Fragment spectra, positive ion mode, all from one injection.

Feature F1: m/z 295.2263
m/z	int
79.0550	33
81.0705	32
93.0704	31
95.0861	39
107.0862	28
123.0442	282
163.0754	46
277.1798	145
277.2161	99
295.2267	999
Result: Ion formula C18H31O3+; adduct and structure open. Observed at 6.3 min.
Annotated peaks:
79.0550 C6H7+
81.0705 C6H9+
93.0704 C7H9+
95.0861 C7H11+
107.0862 C8H11+
123.0442 C7H7O2+
277.2161 C18H29O2+ (loss of H2O)
295.2267 C18H31O3+ precursor

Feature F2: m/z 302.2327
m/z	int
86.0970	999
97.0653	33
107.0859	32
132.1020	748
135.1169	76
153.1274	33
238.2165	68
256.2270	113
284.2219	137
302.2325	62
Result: Ion C16H32NO4+, likely [M+H]+ of C16H31NO4; structure open. Likely class: Carboxylic acids and derivatives. Observed at 6.3 min.
Annotated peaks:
86.0970 C5H12N+
132.1020 C6H14NO2+
135.1169 C10H15+
238.2165 C15H28NO+ (loss of CH2O2 + H2O)
256.2270 C15H30NO2+ (loss of CH2O2)
284.2219 C16H30NO3+ (loss of H2O)
302.2325 C16H32NO4+ precursor

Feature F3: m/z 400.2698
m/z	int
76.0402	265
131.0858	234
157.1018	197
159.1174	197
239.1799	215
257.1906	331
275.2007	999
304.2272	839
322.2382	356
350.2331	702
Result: Ion formula probably C21H38NO6+. Observed at 6.3 min.
Annotated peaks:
76.0402 C2H6NO2+
131.0858 C10H11+
157.1018 C12H13+
159.1174 C12H15+
239.1799 C18H23+
257.1906 C18H25O+
275.2007 C18H27O2+
304.2272 C19H30NO2+ (loss of C2H8O4)
322.2382 C19H32NO3+ (loss of C2H6O3)
350.2331 C20H32NO4+ (loss of CH6O2)

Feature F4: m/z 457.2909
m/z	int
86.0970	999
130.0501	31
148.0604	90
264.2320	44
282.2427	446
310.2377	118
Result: Ion C23H41N2O7+, likely [M+H]+ of C23H40N2O7; structure open. This ion alone may not settle the call. Observed at 6.3 min.
Annotated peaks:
86.0970 C5H12N+
148.0604 C5H10NO4+
264.2320 C17H30NO+
282.2427 C17H32NO2+
310.2377 C18H32NO3+

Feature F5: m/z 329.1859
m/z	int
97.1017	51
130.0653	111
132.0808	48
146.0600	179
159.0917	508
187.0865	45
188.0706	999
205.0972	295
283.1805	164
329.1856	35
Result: Ion C19H25N2O3+, likely [M+H]+ of C19H24N2O3; structure open. Likely class: Carboxylic acids and derivatives. Observed at 6.3 min.
Annotated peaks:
97.1017 C7H13+
130.0653 C9H8N+
132.0808 C9H10N+
146.0600 C9H8NO+
159.0917 C10H11N2+
187.0865 C11H11N2O+
188.0706 C11H10NO2+
205.0972 C11H13N2O2+
283.1805 C18H23N2O+ (loss of CH2O2)
329.1856 C19H25N2O3+ precursor

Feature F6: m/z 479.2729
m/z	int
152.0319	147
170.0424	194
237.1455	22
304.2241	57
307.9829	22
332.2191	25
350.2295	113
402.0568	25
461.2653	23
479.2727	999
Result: Ion C23H40N2NaO7+, likely [M+Na]+ of C23H40N2O7; structure open. Observed at 6.3 min.
Annotated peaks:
152.0319 C5H7NNaO3+
170.0424 C5H9NNaO4+
237.1455 C9H21N2O5+
479.2727 C23H40N2NaO7+ precursor

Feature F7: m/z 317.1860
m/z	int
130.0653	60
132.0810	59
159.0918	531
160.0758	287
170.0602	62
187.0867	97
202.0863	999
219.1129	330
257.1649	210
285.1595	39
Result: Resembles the [M+H]+ spectrum of a known compound (CCCCCC(=O)NC(Cc1c[nH]c2ccccc12)C(=O)O, m/z 303.1703); the precursor differs by +CH2. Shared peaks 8, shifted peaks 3. So [M+H]+ of C18H24N2O3. Reads as one more CH2 (methylated form or homolog). Observed at 6.3 min.
Annotated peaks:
130.0653 C9H8N+
132.0810 C9H10N+
159.0918 C10H11N2+
160.0758 C10H10NO+
170.0602 C11H8NO+
187.0867 C11H11N2O+
202.0863 C12H12NO2+
219.1129 C12H15N2O2+ (loss of C6H10O)
257.1649 C16H21N2O+ (loss of C2H4O2)
285.1595 C17H21N2O2+ (loss of CH4O)

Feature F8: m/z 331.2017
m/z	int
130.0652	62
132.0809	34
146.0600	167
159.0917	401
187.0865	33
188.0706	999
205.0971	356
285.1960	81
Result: Level 2: Trp-C8:0 | C19H26N2O3 | [M+H]+ | CCCCCCCC(=O)NC(Cc1c[nH]c2ccccc12)C(=O)O. Observed at 6.4 min.
Annotated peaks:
130.0652 C9H8N+ indolylmethyl (quinolinium)
132.0809 C9H10N+ (piece *Cc1c[nH]c2ccccc12)
146.0600 C9H8NO+
159.0917 C10H11N2+ tryptophan immonium
187.0865 C11H11N2O+
188.0706 C11H10NO2+ (piece *C(Cc1c[nH]c2ccccc12)C(=O)O)
205.0971 C11H13N2O2+ (piece *NC(Cc1c[nH]c2ccccc12)C(=O)O)
285.1960 C18H25N2O+ (loss of CH2O2)

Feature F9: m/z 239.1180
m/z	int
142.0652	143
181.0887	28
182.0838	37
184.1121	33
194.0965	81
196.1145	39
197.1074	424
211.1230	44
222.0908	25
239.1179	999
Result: Ion formula C15H15N2O+; adduct and structure open. Likely class: Indoles and derivatives. Observed at 6.4 min.
Annotated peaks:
142.0652 C10H8N+ (loss of C5H7NO)
184.1121 C13H14N+ (loss of C2HNO)
194.0965 C14H12N+ (loss of CH3NO)
197.1074 C13H13N2+ (loss of C2H2O)
211.1230 C14H15N2+ (loss of CO)
239.1179 C15H15N2O+ precursor

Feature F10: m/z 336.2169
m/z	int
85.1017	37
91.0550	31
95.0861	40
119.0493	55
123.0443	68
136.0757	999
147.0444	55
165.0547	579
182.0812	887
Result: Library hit: C10:0 N-Acyl Tyrosine; C19H29NO4; [M+H]+; CCCCCCCCCC(=O)NC(Cc1ccc(O)cc1)C(=O)O. Class: Carboxylic acids and derivatives. Observed at 6.4 min.
Annotated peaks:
85.1017 C6H13+ (piece *CCCCCC)
91.0550 C7H7+ benzyl/tropylium
95.0861 C7H11+
119.0493 C8H7O+
123.0443 C7H7O2+
136.0757 C8H10NO+ tyrosine immonium
147.0444 C9H7O2+
165.0547 C9H9O3+ (piece *C(Cc1ccc(O)cc1)C(=O)O)
182.0812 C9H12NO3+ (piece *NC(Cc1ccc(O)cc1)C(=O)O)

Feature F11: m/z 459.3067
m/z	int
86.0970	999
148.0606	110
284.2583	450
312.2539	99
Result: Ion C23H43N2O7+, likely [M+H]+ of C23H42N2O7; structure open. Observed at 6.4 min.
Annotated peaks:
86.0970 C5H12N+
148.0606 C5H10NO4+
284.2583 C17H34NO2+
312.2539 C18H34NO3+

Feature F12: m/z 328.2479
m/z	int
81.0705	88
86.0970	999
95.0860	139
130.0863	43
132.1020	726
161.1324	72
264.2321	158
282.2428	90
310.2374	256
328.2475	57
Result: Level 3: related to the [M+H]+ ion of 3-hydroxydecanoyl leucine, CCCCCCCC(O)CC(=O)NC(CC(C)C)C(=O)O, with +C2H2 (+26.0157 Da). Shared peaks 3, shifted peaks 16. Formula C18H33NO4, [M+H]+. Most simply C2H2 more (two carbons and a double bond), position undetermined. Observed at 6.6 min.
Annotated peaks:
81.0705 C6H9+
86.0970 C5H12N+
95.0860 C7H11+
130.0863 C6H12NO2+
132.1020 C6H14NO2+
161.1324 C12H17+
264.2321 C17H30NO+ (loss of CH2O2 + H2O)
282.2428 C17H32NO2+ (loss of CH2O2)
310.2374 C18H32NO3+ (loss of H2O)
328.2475 C18H34NO4+ precursor

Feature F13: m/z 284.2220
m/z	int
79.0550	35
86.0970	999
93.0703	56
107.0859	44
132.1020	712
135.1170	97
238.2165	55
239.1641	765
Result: Ion formula C16H30NO3+; adduct and structure open. Likely class: Carboxylic acids and derivatives. Observed at 6.6 min.
Annotated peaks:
86.0970 C5H12N+
93.0703 C7H9+
107.0859 C8H11+
132.1020 C6H14NO2+
135.1170 C10H15+
238.2165 C15H28NO+ (loss of CH2O2)
239.1641 C14H23O3+ (loss of C2H7N)

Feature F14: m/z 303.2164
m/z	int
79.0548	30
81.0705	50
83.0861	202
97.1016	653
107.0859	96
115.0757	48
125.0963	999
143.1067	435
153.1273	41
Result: Ion C16H31O5+, likely [M+H]+ of C16H30O5; structure open. Observed at 6.6 min.
Structure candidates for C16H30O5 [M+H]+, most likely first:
8-(8-hydroxyoctanoyloxy)octanoic acid, O=C(O)CCCCCCCOC(=O)CCCCCCCO 10%
not listed 90%
Annotated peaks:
81.0705 C6H9+
83.0861 C6H11+
97.1016 C7H13+
107.0859 C8H11+
115.0757 C6H11O2+
125.0963 C8H13O+
143.1067 C8H15O2+
153.1273 C10H17O+

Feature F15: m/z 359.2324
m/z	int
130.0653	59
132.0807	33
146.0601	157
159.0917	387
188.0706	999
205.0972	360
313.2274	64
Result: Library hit: C10:0 N-Acyl Tryptophan; C21H30N2O3; [M+H]+; CCCCCCCCCC(=O)NC(Cc1c[nH]c2ccccc12)C(=O)O. Observed at 6.7 min.
Annotated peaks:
130.0653 C9H8N+ indolylmethyl (quinolinium)
132.0807 C9H10N+ (piece *Cc1c[nH]c2ccccc12)
146.0601 C9H8NO+
159.0917 C10H11N2+ tryptophan immonium
188.0706 C11H10NO2+ (piece *C(Cc1c[nH]c2ccccc12)C(=O)O)
205.0972 C11H13N2O2+ (piece *NC(Cc1c[nH]c2ccccc12)C(=O)O)
313.2274 C20H29N2O+ (loss of CH2O2)

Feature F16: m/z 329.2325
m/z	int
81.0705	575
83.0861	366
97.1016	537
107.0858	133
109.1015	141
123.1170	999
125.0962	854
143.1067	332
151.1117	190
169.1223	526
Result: Ion formula C18H33O5+; adduct and structure open. Observed at 6.7 min.
Annotated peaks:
81.0705 C6H9+
83.0861 C6H11+
97.1016 C7H13+
107.0858 C8H11+
109.1015 C8H13+
123.1170 C9H15+
125.0962 C8H13O+
143.1067 C8H15O2+
151.1117 C10H15O+
169.1223 C10H17O2+

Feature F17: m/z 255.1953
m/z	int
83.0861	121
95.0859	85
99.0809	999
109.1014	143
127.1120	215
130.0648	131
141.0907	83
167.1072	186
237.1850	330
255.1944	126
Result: Ion formula C15H27O3+; adduct and structure open. Observed at 6.9 min.
Annotated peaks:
83.0861 C6H11+
95.0859 C7H11+
99.0809 C6H11O+
109.1014 C8H13+
127.1120 C8H15O+
141.0907 C8H13O2+
167.1072 C10H15O2+ (loss of C5H12O)
237.1850 C15H25O2+ (loss of H2O)
255.1944 C15H27O3+ precursor

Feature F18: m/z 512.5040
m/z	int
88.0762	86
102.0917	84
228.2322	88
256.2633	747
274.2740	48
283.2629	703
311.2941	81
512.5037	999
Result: Ion formula C32H66NO3+; adduct and structure open. Observed at 6.9 min.
Annotated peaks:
88.0762 C4H10NO+
102.0917 C5H12NO+
228.2322 C14H30NO+
256.2633 C16H34NO+
274.2740 C16H36NO2+
283.2629 C18H35O2+
512.5037 C32H66NO3+ precursor

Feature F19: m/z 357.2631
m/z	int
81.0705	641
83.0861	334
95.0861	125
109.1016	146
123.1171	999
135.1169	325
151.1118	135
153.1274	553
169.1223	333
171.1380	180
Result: Ion C20H37O5+, likely [M+H]+ of C20H36O5; structure open. Observed at 6.9 min.
Annotated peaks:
81.0705 C6H9+
83.0861 C6H11+
95.0861 C7H11+
109.1016 C8H13+
123.1171 C9H15+
135.1169 C10H15+
151.1118 C10H15O+
153.1274 C10H17O+
169.1223 C10H17O2+
171.1380 C10H19O2+

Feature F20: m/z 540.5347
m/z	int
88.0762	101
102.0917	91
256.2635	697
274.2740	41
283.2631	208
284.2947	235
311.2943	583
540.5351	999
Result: Ion formula C34H70NO3+; adduct and structure open. Observed at 7.0 min.
Annotated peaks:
88.0762 C4H10NO+
102.0917 C5H12NO+
256.2635 C16H34NO+
274.2740 C16H36NO2+
283.2631 C18H35O2+
284.2947 C18H38NO+
311.2943 C20H39O2+
540.5351 C34H70NO3+ precursor

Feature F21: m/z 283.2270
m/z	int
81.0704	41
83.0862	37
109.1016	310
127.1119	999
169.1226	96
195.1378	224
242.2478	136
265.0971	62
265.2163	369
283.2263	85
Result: Ion formula probably C17H31O3+. Observed at 7.1 min.
Annotated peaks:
81.0704 C6H9+
109.1016 C8H13+
127.1119 C8H15O+
169.1226 C10H17O2+
195.1378 C12H19O2+ (loss of C5H12O)
265.2163 C17H29O2+ (loss of H2O)
283.2263 C17H31O3+ precursor

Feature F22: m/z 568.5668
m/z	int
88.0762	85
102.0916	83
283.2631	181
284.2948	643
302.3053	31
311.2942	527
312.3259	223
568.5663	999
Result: Ion formula C36H74NO3+; adduct and structure open. Likely class: Fatty Acyls. Observed at 7.2 min.
Annotated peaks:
283.2631 C18H35O2+
284.2948 C18H38NO+
302.3053 C18H40NO2+
311.2942 C20H39O2+
312.3259 C20H42NO+
568.5663 C36H74NO3+ precursor

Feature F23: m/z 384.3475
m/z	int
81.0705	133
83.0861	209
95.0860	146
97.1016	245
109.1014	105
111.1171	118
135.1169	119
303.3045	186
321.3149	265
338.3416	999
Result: Ion C23H46NO3+, likely [M+H]+ of C23H45NO3; structure open. Observed at 7.5 min.
Structure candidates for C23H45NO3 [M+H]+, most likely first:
23-amino-23-oxotricosanoic acid, NC(=O)CCCCCCCCCCCCCCCCCCCCCC(=O)O 14%
not listed 86%
Annotated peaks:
81.0705 C6H9+
83.0861 C6H11+
95.0860 C7H11+
97.1016 C7H13+
109.1014 C8H13+
111.1171 C8H15+
135.1169 C10H15+
303.3045 C22H39+ (loss of CH7NO3)
321.3149 C22H41O+ (loss of CH5NO2)
338.3416 C22H44NO+ (loss of CH2O2)

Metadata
Organism or sample type: Pseudomonas sp.
MS platform: Q-Exactive
Run details: strain: SBMP6
Study: Non-targted MS/MS Natural Product Screening of Pseudomonas strains
Keywords: Natural Product Discovery, Pseudomonas, MS/MS
